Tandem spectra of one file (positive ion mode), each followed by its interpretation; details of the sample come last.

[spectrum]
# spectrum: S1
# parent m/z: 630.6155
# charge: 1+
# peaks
• 250.2523(2) [C17H32N+]
• 252.2689(2) [C17H34N+]
• 262.2534(20) [C18H32N+]
• 264.2688(15) [C18H34N+]
• 280.2649(2) [C18H34NO+]
• 282.2767(3)
• 368.3834(1)
• 600.6008(2)
• 612.6039(8) [C42H78NO+ (loss of H2O)]
• 613.4522(2)
• 613.5848(1)
• 630.6134(100) [precursor]
ID: ceramide; Cer 42:2;O2; C42H81NO3; [M+H-H2O]+. Retention 622 s.

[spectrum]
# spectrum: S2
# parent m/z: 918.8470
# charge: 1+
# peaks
• 263.2379(1) [C18H31O+]
• 535.4720(1) [C34H63O4+]
• 547.4666(1)
• 561.4840(2) [C36H65O4+]
• 563.5043(2) [C36H67O4+]
• 575.5021(7) [C37H67O4+]
• 577.5136(1)
• 589.5170(3) [C38H69O4+]
• 591.5355(6) [C38H71O4+]
• 603.5268(5) [C38H69NO4+•]
• 605.5496(2) [C39H73O4+]
• 617.5452(4)
• 619.5643(11) [C40H75O4+]
• 621.5786(12) [C40H77O4+]
• 631.5621(3) [C41H75O4+]
• 633.5887(1)
• 633.6385(1)
• 634.6422(1)
• 645.5791(10) [C42H77O4+]
• 647.5969(2) [C42H79O4+]
• 659.5874(3) [C42H77NO4+•]
• 659.6129(1)
• 661.6103(3) [C43H81O4+]
• 918.8429(100) [precursor]
ID: The ion is C58H112NO6+. Retention 659 s.

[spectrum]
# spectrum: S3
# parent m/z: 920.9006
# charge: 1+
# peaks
• 369.3595(5)
• 535.5157(2)
• 537.5281(11)
• 551.4937(3)
• 551.5060(1) [C35H67O4+]
• 556.4699(2)
• 563.5291(5)
• 565.5433(7)
• 565.5742(2)
• 577.5327(2)
• 579.5394(8)
• 591.5780(9)
• 593.5848(35) [C39H77O3+]
• 605.5419(3)
• 619.5593(3)
• 619.5978(28)
• 621.6161(29)
• 633.5818(9)
• 647.6316(100) [C43H83O3+]
• 661.6146(3)
• 661.6459(3)
• 675.6617(3) [C45H87O3+]
• 903.8484(6)
• 903.8762(6)
• 903.9183(4)
• 920.8933(91) [precursor]
ID: C59H114O5, [M+NH4]+: TG O-56:1 or an isomer (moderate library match). Retention 705 s.

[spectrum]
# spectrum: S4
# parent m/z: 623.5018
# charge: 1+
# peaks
• 88.1147(2)
• 153.0660(1)
• 199.0744(47) [C13H11O2+]
• 241.0846(54) [C15H13O3+]
• 255.1386(22) [C17H19O2+]
• 279.1360(4)
• 279.1527(3)
• 297.1503(63) [C19H21O3+]
• 311.1967(1)
• 353.2106(68) [C23H29O3+]
• 509.0377(1)
• 511.3797(26) [C33H51O4+]
• 563.2169(6)
• 567.4369(49)
• 588.6178(14)
• 592.4196(2)
• 606.6293(11)
• 623.4996(100) [precursor]
ID: The ion is C41H67O4+. Retention 581 s.

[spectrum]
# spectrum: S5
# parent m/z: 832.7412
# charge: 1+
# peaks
• 123.1199(1)
• 184.0711(1)
• 313.2698(1)
• 367.3366(1) [C27H43+]
• 369.3536(3) [C27H45+]
• 531.4295(1)
• 533.4542(4) [C34H61O4+]
• 535.4700(12) [C34H63O4+]
• 537.4903(5) [C34H65O4+]
• 545.4570(1) [C35H61O4+]
• 547.4647(2)
• 559.4604(6) [C35H61NO4+•]
• 561.4852(11) [C36H65O4+]
• 573.4880(6) [C37H65O4+]
• 575.5006(19) [C37H67O4+]
• 577.5131(3)
• 591.5359(1) [C38H71O4+]
• 601.5308(2)
• 603.5341(4) [C39H71O4+]
• 649.5123(1)
• 713.4529(1)
• 773.4814(1)
• 814.7909(1)
• 814.8062(1)
• 815.7117(2) [C52H95O6+ (loss of NH3)]
• 815.8191(1)
• 815.8570(2)
• 832.7374(100) [precursor]
ID: The ion is C52H98NO6+. Retention 608 s.

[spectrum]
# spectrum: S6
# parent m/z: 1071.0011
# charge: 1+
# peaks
• 603.5336(1) [C39H71O4+]
• 631.5643(1) [C41H75O4+]
• 659.5956(7) [C43H79O4+]
• 685.6091(1) [C45H81O4+]
• 687.6274(21) [C45H83O4+]
• 713.6418(1) [C47H85O4+]
• 715.6578(4) [C47H87O4+]
• 743.6874(4) [C49H91O4+]
• 771.7205(11) [C51H95O4+]
• 773.7369(3) [C51H97O4+]
• 799.7507(1)
• 1053.9763(3) [C69H129O6+ (loss of NH3)]
• 1071.0007(100) [precursor]
ID: Tentative composition C69H132NO6+. Retention 734 s.

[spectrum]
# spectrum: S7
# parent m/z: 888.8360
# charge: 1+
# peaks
• 85.1028(1)
• 113.1346(1)
• 281.2849(1)
• 561.5223(18) [C37H69O3+]
• 565.5499(2)
• 587.5358(17)
• 589.5526(53) [C39H73O3+]
• 591.5671(85) [C39H75O3+]
• 591.7255(1)
• 593.5809(1)
• 601.5211(11)
• 603.5299(8)
• 603.5605(1)
• 605.5535(2)
• 615.5663(6)
• 617.5831(3)
• 629.5503(7)
• 631.5850(2)
• 724.5875(1)
• 784.5986(1)
• 787.6068(4)
• 853.8910(1)
• 871.8073(23) [C57H107O5+ (loss of NH3)]
• 871.8444(4)
• 871.8958(3)
• 888.8333(100) [precursor]
ID: The ion is C57H110NO5+. Another ion of the same compound would help confirm this. Retention 661 s.

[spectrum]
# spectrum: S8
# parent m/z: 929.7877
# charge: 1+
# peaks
• 59.0635(2)
• 102.1277(1)
• 121.1035(1)
• 145.1001(1)
• 286.2201(1)
• 339.3028(1)
• 577.5308(3)
• 578.5318(2) [C40H68NO+]
• 591.5378(3)
• 591.5704(1)
• 592.5342(13)
• 603.5388(4) [C39H71O4+]
• 612.4984(2) [C39H66NO4+]
• 625.5215(1)
• 630.4766(2) [C38H64NO6+]
• 638.5093(2)
• 739.5921(4)
• 818.5261(2)
• 832.4976(3)
• 832.5298(2)
• 834.9672(1)
• 893.7214(2)
• 893.7742(1)
• 894.6381(3)
• 894.7609(35) [C57H100NO6+ (loss of H2O + NH3)]
• 919.7136(2)
• 919.7670(1)
• 929.7940(100) [precursor]
ID: The ion is C57H105N2O7+. Another ion of the same compound would help confirm this. Retention 573 s.

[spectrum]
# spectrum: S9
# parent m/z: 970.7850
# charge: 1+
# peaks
• 287.2500(1)
• 339.2927(3) [C24H37N+•]
• 601.5244(3)
• 623.5044(2) [C41H67O4+]
• 625.5209(15) [C41H69O4+]
• 627.5287(1)
• 639.3003(2)
• 647.4985(1)
• 649.5176(12) [C43H69O4+]
• 649.6349(1)
• 651.5335(2) [C43H71O4+]
• 671.4921(1)
• 791.5519(2)
• 845.4943(1)
• 845.5508(3)
• 863.5560(5)
• 875.5845(1)
• 875.6390(1)
• 905.6324(2)
• 905.6538(1)
• 929.7738(1)
• 935.6974(3)
• 935.8495(1)
• 946.7697(2)
• 953.7522(2)
• 953.7929(1)
• 953.8520(1)
• 970.7837(100) [precursor]
ID: The ion is C63H104NO6+. Likely class: Glycerolipids. Retention 611 s.

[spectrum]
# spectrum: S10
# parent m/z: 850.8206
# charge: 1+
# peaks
• 295.0692(3)
• 311.0665(3)
• 523.5063(8) [C34H67O3+]
• 535.4961(2)
• 547.3379(3)
• 549.5042(2)
• 549.5256(9) [C36H69O3+]
• 551.4959(3)
• 551.5385(91) [C36H71O3+]
• 563.5118(3)
• 563.5405(16) [C37H71O3+]
• 565.3648(2)
• 565.5106(3)
• 565.5546(8) [C37H73O3+]
• 577.5541(92) [C38H73O3+]
• 579.5700(5) [C38H75O3+]
• 591.5323(6)
• 591.5660(15)
• 593.5812(4)
• 605.5916(3)
• 763.5900(9)
• 799.6334(7)
• 815.6588(16)
• 817.6386(5)
• 833.6559(4)
• 833.6852(4)
• 833.7902(24) [C54H105O5+ (loss of NH3)]
• 850.8106(100)
ID: Tentative composition C54H108NO5+. Retention 666 s.

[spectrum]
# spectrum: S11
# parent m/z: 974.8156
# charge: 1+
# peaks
• 74.0978(2)
• 88.1128(1)
• 116.1438(1)
• 203.1790(1) [C15H23+]
• 269.2307(1)
• 287.2395(1)
• 339.2910(1) [C21H39O3+]
• 576.4899(1) [C40H64O2+•]
• 576.5166(1)
• 577.5123(2)
• 601.5145(1)
• 603.5356(2) [C39H71O4+]
• 625.5154(2) [C41H69O4+]
• 627.5366(3) [C41H71O4+]
• 629.5457(8)
• 647.5058(1) [C43H67O4+]
• 649.5095(3) [C42H67NO4+•]
• 651.5344(2) [C43H71O4+]
• 653.5497(8) [C43H73O4+]
• 655.5760(1)
• 673.5193(2) [C45H69O4+]
• 677.5372(1) [C44H71NO4+•]
• 701.5941(1) [C44H79NO5+•]
• 869.8434(1)
• 914.7324(1) [C60H98O6+•]
• 939.7836(1) [C63H103O5+ (loss of H2O + NH3)]
• 957.7813(4)
• 974.8148(100) [precursor]
ID: The ion is C63H108NO6+. Likely class: Glycerolipids. Retention 626 s.

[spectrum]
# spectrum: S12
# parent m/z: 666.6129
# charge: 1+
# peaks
• 88.1132(1)
• 135.1178(3)
• 147.1106(2)
• 161.1310(1)
• 193.1957(1)
• 215.1774(1)
• 217.1965(1)
• 219.2093(2)
• 233.2348(3)
• 257.2273(1)
• 369.3512(100) [C27H45+]
• 373.4613(1)
• 425.1812(1)
• 631.5513(2)
• 648.5443(3)
• 649.3535(2)
• 649.5432(5)
• 649.5613(2)
• 666.6183(45) [precursor]
ID: C45H80NO2+; most likely C45H76O2 as [M+NH4]+. No structure assigned. Retention 700 s.

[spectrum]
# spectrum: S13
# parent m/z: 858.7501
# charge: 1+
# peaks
• 261.2224(1) [C18H29O+]
• 263.2383(1)
• 337.2713(1)
• 537.4849(2) [C34H65O4+]
• 547.4713(1) [C35H63O4+]
• 549.4891(3) [C35H65O4+]
• 559.4741(5) [C36H63O4+]
• 559.6917(1)
• 561.4882(22) [C36H65O4+]
• 563.5047(6) [C36H67O4+]
• 571.4780(1)
• 573.4864(4) [C37H65O4+]
• 575.5026(7) [C37H67O4+]
• 585.4965(5)
• 587.4957(1)
• 589.5156(1)
• 599.5019(12) [C39H67O4+]
• 601.5171(8) [C39H69O4+]
• 603.5300(1)
• 629.5500(1)
• 823.7175(1) [C54H95O5+ (loss of H2O + NH3)]
• 840.8084(3)
• 840.8306(1)
• 841.7263(8) [C54H97O6+ (loss of NH3)]
• 856.0076(1)
• 858.7504(100) [precursor]
ID: The ion is C54H100NO6+. Retention 610 s.

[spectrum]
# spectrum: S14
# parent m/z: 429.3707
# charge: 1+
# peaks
• 57.0709(1) [C4H9+]
• 88.1137(2)
• 102.1244(1)
• 137.0963(1) [C9H13O+]
• 149.0980(2)
• 161.1002(1)
• 163.1123(5) [C11H15O+]
• 165.0924(17) [C10H13O2+]
• 175.1161(1)
• 177.0933(1)
• 177.1258(1)
• 189.1309(1)
• 191.1026(2)
• 205.1216(2) [C13H17O2+]
• 219.1306(2)
• 219.1389(2) [C14H19O2+]
• 274.1909(2)
• 303.2322(2) [C20H31O2+]
• 369.1917(2)
• 383.3232(3)
• 383.3443(5)
• 387.1947(1)
• 401.3308(2)
• 411.3707(1)
• 429.3723(100) [precursor]
ID: The ion is C29H49O2+. Retention 577 s.

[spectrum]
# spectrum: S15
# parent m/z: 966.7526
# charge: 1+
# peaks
• 201.1641(1) [C15H21+]
• 267.2113(1) [C20H27+]
• 285.2206(1) [C20H29O+]
• 311.2375(1) [C22H31O+]
• 337.2731(2) [C21H37O3+]
• 385.2720(1)
• 605.5514(4) [C39H73O4+]
• 621.4867(15) [C41H65O4+]
• 645.4899(1) [C43H65O4+]
• 647.5015(15) [C43H67O4+]
• 649.5142(1)
• 669.4872(3) [C45H65O4+]
• 931.7727(4)
• 949.7318(4) [C63H97O6+ (loss of NH3)]
• 963.6501(1)
• 966.7540(100) [precursor]
ID: Lipid: TG 60:13 (C63H96O6, [M+NH4]+). Retention 583 s.

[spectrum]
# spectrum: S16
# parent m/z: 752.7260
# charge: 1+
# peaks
• 88.1137(2)
• 135.1180(1)
• 147.1166(1)
• 161.1323(2)
• 175.1470(1)
• 243.2097(2)
• 257.2246(1)
• 369.3508(100) [C27H45+]
• 752.7237(33) [precursor]
ID: Level 3: CE 24:1 | C51H90O2 | [M+NH4]+. Retention 728 s.

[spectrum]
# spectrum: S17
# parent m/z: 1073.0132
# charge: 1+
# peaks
• 577.5165(3)
• 605.5483(3) [C39H73O4+]
• 633.5757(1)
• 659.5948(1) [C43H79O4+]
• 661.6101(7) [C43H81O4+]
• 687.6249(7) [C45H83O4+]
• 689.6420(12) [C45H85O4+]
• 715.6562(2) [C47H87O4+]
• 717.6741(2) [C47H89O4+]
• 743.6927(1) [C49H91O4+]
• 745.7018(4)
• 771.7238(1) [C51H95O4+]
• 773.7350(11) [C51H97O4+]
• 799.7506(7) [C53H99O4+]
• 1055.9880(1) [C69H131O6+ (loss of NH3)]
• 1073.0153(100) [precursor]
ID: Tentative composition C69H134NO6+. Retention 759 s.

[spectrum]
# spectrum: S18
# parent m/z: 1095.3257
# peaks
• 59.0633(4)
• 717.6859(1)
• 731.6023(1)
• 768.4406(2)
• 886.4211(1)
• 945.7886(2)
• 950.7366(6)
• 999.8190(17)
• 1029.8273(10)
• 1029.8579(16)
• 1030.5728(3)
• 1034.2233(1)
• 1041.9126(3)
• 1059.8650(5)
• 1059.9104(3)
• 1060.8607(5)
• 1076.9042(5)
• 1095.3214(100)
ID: Unassigned. Retention 599 s.

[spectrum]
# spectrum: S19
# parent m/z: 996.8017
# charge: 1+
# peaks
• 88.1130(1)
• 159.1156(1)
• 575.4923(1) [C36H65NO4+•]
• 635.5919(2)
• 647.5071(1)
• 649.5184(10) [C43H69O4+]
• 651.5364(13) [C43H71O4+]
• 671.5020(1) [C45H67O4+]
• 675.5327(1) [C45H71O4+]
• 697.5140(3)
• 699.5238(1)
• 936.6993(1)
• 961.7344(2)
• 961.8026(2)
• 979.7219(2)
• 979.7557(4)
• 979.7998(1) [C65H105NO5+•]
• 979.8442(2)
• 996.8021(100) [precursor]
ID: The ion is C65H106NO6+. Retention 611 s.

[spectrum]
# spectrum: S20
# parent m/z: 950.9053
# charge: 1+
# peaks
• 537.4867(10) [C34H65O4+]
• 551.5007(4) [C35H67O4+]
• 551.5163(2)
• 565.5247(9)
• 579.5205(7)
• 593.5419(2)
• 647.6064(2)
• 649.6147(2) [C42H81O4+]
• 649.6679(2)
• 663.6205(7)
• 663.6459(2)
• 677.6407(23) [C44H85O4+]
• 691.6427(5)
• 691.6691(10)
• 705.6769(2) [C46H89O4+]
• 879.7448(2)
• 933.7745(4)
• 950.9062(100) [precursor]
ID: The ion is C60H120NO6+. Retention 705 s.

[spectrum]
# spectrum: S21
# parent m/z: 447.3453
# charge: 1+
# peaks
• 57.0731(3)
• 88.1146(2)
• 102.1303(11)
• 141.1686(4)
• 149.0225(100) [C8H5O3+]
• 151.0939(1)
• 167.0310(12)
• 264.9525(3)
• 280.9605(7)
• 299.0028(15)
• 307.1859(18)
• 309.0031(3)
• 327.0041(4)
• 333.3021(19) [C19H41O4+]
• 343.0151(2)
• 343.2229(9)
• 361.0039(6)
• 365.1076(2)
• 365.1364(15)
• 387.0227(2)
• 387.0449(2)
• 387.2171(2)
• 406.3201(12)
• 430.2697(2)
• 430.2843(4)
• 431.0795(2)
• 447.3473(80) [precursor]
ID: C28H47O4+; most likely C28H46O4 as [M+H]+. No structure assigned. Retention 851 s.
Structure candidates for C28H46O4 [M+H]+, most likely first: bis(2-propylheptyl) benzene-1,2-dicarboxylate, CCCCCC(CCC)COC(=O)c1ccccc1C(=O)OCC(CCC)CCCCC, p=7% | Didecyl phthalate, CCCCCCCCCCOC(=O)c1ccccc1C(=O)OCCCCCCCCCC, p=6% | something else, p=87%

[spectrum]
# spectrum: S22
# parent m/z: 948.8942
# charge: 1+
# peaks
• 537.4911(2) [C34H65O4+]
• 549.4860(2) [C35H65O4+]
• 551.4966(1)
• 563.5040(6) [C36H67O4+]
• 565.5104(4)
• 577.5184(10) [C37H69O4+]
• 579.5408(1)
• 591.5323(3) [C38H71O4+]
• 593.5544(1) [C38H73O4+]
• 605.5432(3)
• 619.5532(2) [C39H73NO4+•]
• 621.5795(4) [C40H77O4+]
• 633.5873(2)
• 647.5938(3) [C42H79O4+]
• 649.6111(17) [C42H81O4+]
• 661.6041(3) [C42H79NO4+•]
• 661.6316(1)
• 663.6251(1) [C43H83O4+]
• 675.6248(17) [C44H83O4+]
• 677.6379(1)
• 689.6438(6) [C45H85O4+]
• 691.6674(1)
• 703.6778(1)
• 931.8815(1)
• 945.8088(1)
• 948.8931(100) [precursor]
ID: The ion is C60H118NO6+. Retention 687 s.

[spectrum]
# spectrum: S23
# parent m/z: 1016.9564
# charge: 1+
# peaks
• 577.5176(2) [C37H69O4+]
• 603.5319(2) [C39H71O4+]
• 605.5471(7) [C39H73O4+]
• 631.5641(8) [C41H75O4+]
• 633.5782(4) [C41H77O4+]
• 659.5959(2) [C43H79O4+]
• 661.6113(3) [C43H81O4+]
• 687.6276(3) [C45H83O4+]
• 689.6416(11) [C45H85O4+]
• 715.6572(5) [C47H87O4+]
• 717.6714(16) [C47H89O4+]
• 719.6874(2) [C47H91O4+]
• 743.6880(6) [C49H91O4+]
• 745.7045(1) [C49H93O4+]
• 999.9280(2) [C65H123O6+ (loss of NH3)]
• 1016.9544(100) [precursor]
ID: triacylglycerol; TG 62:2; C65H122O6; [M+NH4]+. Retention 715 s.

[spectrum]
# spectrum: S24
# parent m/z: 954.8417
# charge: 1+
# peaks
• 102.1280(1)
• 203.1791(1)
• 287.2381(1) [C20H31O+]
• 367.3128(1)
• 369.3494(2) [C27H45+]
• 597.4858(1)
• 599.5032(1) [C39H67O4+]
• 605.5577(1)
• 607.5567(1)
• 625.5159(1) [C41H69O4+]
• 627.5224(1)
• 627.5482(1)
• 633.5770(12)
• 635.5930(3)
• 653.5461(3) [C43H73O4+]
• 655.5657(1) [C43H75O4+]
• 681.5755(1)
• 865.5587(1)
• 871.7671(1)
• 871.7999(1)
• 872.7684(17) [C55H102NO6+ (loss of C6H10)]
• 937.7191(1)
• 937.7587(1)
• 937.8096(5)
• 954.8420(100) [precursor]
ID: The ion is C61H112NO6+. Retention 654 s.

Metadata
Organism or sample type: Rattus norvegicus
Feeding state: Fast
Method: reversed phase LC-QTOF
Treatment: caloric restriction 40%
Material: plasma
Genotype: high capacity runner
Time: 52 weeks of diet
Dataset: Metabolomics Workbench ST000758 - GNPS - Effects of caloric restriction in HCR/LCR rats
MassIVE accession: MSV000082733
